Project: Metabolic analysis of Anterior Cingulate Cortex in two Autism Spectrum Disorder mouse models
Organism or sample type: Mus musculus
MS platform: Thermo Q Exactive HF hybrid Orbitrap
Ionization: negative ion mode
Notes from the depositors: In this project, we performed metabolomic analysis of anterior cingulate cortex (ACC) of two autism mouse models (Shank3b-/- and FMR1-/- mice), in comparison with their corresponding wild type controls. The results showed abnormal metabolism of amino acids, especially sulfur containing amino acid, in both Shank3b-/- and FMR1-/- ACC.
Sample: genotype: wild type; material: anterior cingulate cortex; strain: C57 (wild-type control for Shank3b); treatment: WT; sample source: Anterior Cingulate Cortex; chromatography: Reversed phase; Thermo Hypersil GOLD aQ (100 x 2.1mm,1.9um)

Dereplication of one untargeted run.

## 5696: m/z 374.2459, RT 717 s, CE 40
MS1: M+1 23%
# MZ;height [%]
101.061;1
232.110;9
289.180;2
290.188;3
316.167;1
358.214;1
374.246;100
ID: Ion formula C21H32N3O3-; adduct and structure open.
Peak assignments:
  101.061 C5H9O2-
  232.110 C12H14N3O2-
  289.180 C16H23N3O2-•
  290.188 C16H24N3O2- (C5H8O lost)
  316.167 C17H22N3O3- (C4H10 lost)
  358.214 C20H28N3O3- (CH4 lost)
  374.246 C21H32N3O3- precursor

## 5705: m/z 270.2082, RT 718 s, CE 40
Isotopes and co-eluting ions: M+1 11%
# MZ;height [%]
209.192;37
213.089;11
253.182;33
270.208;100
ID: Ion formula C15H28NO3-; adduct and structure open.
Peak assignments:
  209.192 C14H25O- (CH3NO2 lost)
  253.182 C15H25O3- (NH3 lost)
  270.208 C15H28NO3- precursor

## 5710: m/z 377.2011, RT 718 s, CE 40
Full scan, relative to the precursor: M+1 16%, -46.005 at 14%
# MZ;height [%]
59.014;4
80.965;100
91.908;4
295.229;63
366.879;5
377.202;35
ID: Ion formula C18H33O6S-; adduct and structure open.
Peak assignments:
  59.014 C2H3O2-
  80.965 HO3S-
  295.229 C18H31O3- (H2O3S lost)
  377.202 C18H33O6S- precursor

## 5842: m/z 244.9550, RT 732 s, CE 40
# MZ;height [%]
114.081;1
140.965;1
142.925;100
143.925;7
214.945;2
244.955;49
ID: C5H5BrF3N2O- fits the precursor and fragments; [M-H]- of C5H6BrF3N2O. Structure not assigned.
Peak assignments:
  142.925 C3BrN2-
  244.955 C5H5BrF3N2O- precursor

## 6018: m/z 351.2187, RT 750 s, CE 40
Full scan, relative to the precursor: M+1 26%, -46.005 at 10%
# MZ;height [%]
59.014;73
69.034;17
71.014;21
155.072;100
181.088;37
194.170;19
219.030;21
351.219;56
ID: Ion formula C20H31O5-; adduct and structure open.
Peak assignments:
  59.014 C2H3O2-
  69.034 C4H5O-
  71.014 C3H3O2-
  155.072 C8H11O3-
  181.088 C10H13O3-
  351.219 C20H31O5- precursor

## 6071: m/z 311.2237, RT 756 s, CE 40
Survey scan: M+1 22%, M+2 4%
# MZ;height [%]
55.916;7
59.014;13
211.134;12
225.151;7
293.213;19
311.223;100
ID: C18H31O4-; most likely C18H32O4 as [M-H]-. No structure assigned.
Peak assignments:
  59.014 C2H3O2-
  211.134 C12H19O3-
  225.151 C13H21O3- (C5H10O lost)
  293.213 C18H29O3- (H2O lost)
  311.223 C18H31O4- precursor

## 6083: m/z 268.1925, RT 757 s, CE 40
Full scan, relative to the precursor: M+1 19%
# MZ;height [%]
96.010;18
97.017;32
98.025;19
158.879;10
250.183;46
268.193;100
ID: Ion formula C15H26NO3-; adduct and structure open.
Peak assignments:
  96.010 C4H2NO2-
  97.017 C4H3NO2-•
  98.025 C4H4NO2-
  250.183 C15H24NO2- (H2O lost)
  268.193 C15H26NO3- precursor

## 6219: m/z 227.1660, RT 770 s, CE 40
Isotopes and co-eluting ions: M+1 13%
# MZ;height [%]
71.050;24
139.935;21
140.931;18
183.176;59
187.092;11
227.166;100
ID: C13H23O3-; most likely C13H24O3 as [M-H]-. No structure assigned.
Peak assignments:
  71.050 C4H7O-
  183.176 C12H23O- (CO2 lost)
  227.166 C13H23O3- precursor
Structure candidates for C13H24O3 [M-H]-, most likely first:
  23% 11-oxotridecanoic acid, CCC(=O)CCCCCCCCCC(=O)O
  11% 4-oxotridecanoic acid, CCCCCCCCCC(=O)CCC(=O)O
  4% 10-keto tridecanoic acid, CCCC(=O)CCCCCCCCC(=O)O
  3% 12-keto tridecanoic acid, CC(=O)CCCCCCCCCCC(=O)O
  59% other

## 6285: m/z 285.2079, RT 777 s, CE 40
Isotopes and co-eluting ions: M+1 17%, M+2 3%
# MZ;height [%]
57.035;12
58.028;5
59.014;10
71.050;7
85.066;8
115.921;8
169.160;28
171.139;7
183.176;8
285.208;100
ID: Ion formula C16H29O4-; adduct and structure open.
Peak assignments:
  57.035 C3H5O-
  59.014 C2H3O2-
  71.050 C4H7O-
  85.066 C5H9O-
  169.160 C11H21O-
  171.139 C10H19O2-
  183.176 C12H23O-
  285.208 C16H29O4- precursor
Structure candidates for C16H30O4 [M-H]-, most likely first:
  15% CCCCCCCCCC1(C)CC(C)(CC(=O)O)OO1 (in silico)
  85% other

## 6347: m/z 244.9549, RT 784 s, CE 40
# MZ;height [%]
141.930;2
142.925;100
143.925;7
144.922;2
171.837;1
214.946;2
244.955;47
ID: Level 4: C5H6BrF3N2O | [M-H]-.
Peak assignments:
  142.925 C3BrN2-
  244.955 C5H5BrF3N2O- precursor

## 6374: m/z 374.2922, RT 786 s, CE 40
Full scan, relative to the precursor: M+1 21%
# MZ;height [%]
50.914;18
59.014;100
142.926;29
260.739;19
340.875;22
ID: Ion formula C20H40NO5-; adduct and structure open.
Peak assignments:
  59.014 C2H3O2-

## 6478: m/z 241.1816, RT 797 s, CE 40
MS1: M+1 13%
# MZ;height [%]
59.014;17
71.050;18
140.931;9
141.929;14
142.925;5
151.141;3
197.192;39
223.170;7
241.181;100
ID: C14H25O3-; most likely C14H26O3 as [M-H]-. No structure assigned.
Peak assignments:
  59.014 C2H3O2-
  71.050 C4H7O-
  197.192 C13H25O- (CO2 lost)
  223.170 C14H23O2- (H2O lost)
  241.181 C14H25O3- precursor
Structure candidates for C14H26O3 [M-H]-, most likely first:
  7% 4-keto myristic acid, CCCCCCCCCCC(=O)CCC(=O)O
  3% 12-oxotetradecanoic acid, CCC(=O)CCCCCCCCCCC(=O)O
  90% other

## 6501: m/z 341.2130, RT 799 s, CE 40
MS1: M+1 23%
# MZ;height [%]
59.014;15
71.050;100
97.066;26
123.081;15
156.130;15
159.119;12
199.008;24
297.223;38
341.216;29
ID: C22H29O3-; most likely C22H30O3 as [M-H]-. No structure assigned.
Peak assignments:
  59.014 C2H3O2-
  71.050 C4H7O-
  97.066 C6H9O-
  123.081 C8H11O-
  159.119 C12H15-
  297.223 C21H29O- (CO2 lost)
  341.216 C22H29O3- precursor

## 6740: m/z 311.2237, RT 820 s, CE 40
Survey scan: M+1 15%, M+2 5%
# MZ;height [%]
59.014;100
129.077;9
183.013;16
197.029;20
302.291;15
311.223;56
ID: Ion formula C18H31O4-; adduct and structure open.
Peak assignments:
  59.014 C2H3O2-
  311.223 C18H31O4- precursor

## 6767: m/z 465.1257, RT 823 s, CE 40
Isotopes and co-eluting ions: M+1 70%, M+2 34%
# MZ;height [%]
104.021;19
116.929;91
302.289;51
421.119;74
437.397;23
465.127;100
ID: Unknown.

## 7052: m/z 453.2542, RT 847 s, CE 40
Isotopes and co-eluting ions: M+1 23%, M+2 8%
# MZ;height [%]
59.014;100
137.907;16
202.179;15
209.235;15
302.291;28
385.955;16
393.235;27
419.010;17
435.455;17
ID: Unknown.

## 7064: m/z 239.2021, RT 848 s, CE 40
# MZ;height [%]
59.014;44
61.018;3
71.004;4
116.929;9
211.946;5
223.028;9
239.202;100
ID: Ion formula C15H27O2-; adduct and structure open.
Peak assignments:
  59.014 C2H3O2-
  239.202 C15H27O2- precursor

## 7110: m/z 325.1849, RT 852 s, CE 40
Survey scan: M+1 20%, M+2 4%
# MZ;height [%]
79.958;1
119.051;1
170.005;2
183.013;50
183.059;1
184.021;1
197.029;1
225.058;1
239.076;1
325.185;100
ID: Ion formula C18H29O3S-; adduct and structure open.
Peak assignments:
  183.013 C8H7O3S-
  325.185 C18H29O3S- precursor

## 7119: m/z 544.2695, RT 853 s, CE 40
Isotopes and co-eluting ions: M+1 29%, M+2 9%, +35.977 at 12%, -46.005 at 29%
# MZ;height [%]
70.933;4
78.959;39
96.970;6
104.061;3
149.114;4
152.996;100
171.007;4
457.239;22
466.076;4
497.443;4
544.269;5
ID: Ion formula C26H43NO9P-; adduct and structure open.
Peak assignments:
  78.959 O3P-
  96.970 H2O4P-
  152.996 C3H6O5P-
  171.007 C3H8O6P-
  457.239 C23H38O7P- (C3H5NO2 lost)
  544.269 C26H43NO9P- precursor

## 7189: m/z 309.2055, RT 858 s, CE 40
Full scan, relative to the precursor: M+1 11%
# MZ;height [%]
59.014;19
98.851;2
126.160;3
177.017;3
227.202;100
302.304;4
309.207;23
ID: C16H30NaO4-; most likely C15H30O2 as [M-H+HCOONa]-. No structure assigned. This ion alone may not settle the call.
Peak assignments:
  59.014 C2H3O2-
  227.202 C14H27O2- (C2H3NaO2 lost)
  309.207 C16H30NaO4- precursor

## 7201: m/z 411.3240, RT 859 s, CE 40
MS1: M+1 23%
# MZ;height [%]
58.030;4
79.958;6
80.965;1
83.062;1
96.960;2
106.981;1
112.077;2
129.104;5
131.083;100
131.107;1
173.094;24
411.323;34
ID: C23H43N2O4-; most likely C23H44N2O4 as [M-H]-. No structure assigned.
Peak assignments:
  58.030 C2H4NO-
  129.104 C6H13N2O-
  131.083 C5H11N2O2-
  173.094 C7H13N2O3-
  411.323 C23H43N2O4- precursor

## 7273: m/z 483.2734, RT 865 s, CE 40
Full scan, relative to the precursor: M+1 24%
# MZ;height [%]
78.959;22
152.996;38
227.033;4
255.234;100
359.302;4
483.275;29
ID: [M-H]- of LPG 16:0, C22H45O9P (rule-based lipid annotation).
Peak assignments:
  78.959 O3P-
  152.996 C3H6O5P-
  255.234 C16H31O2-
  483.275 C22H44O9P- precursor
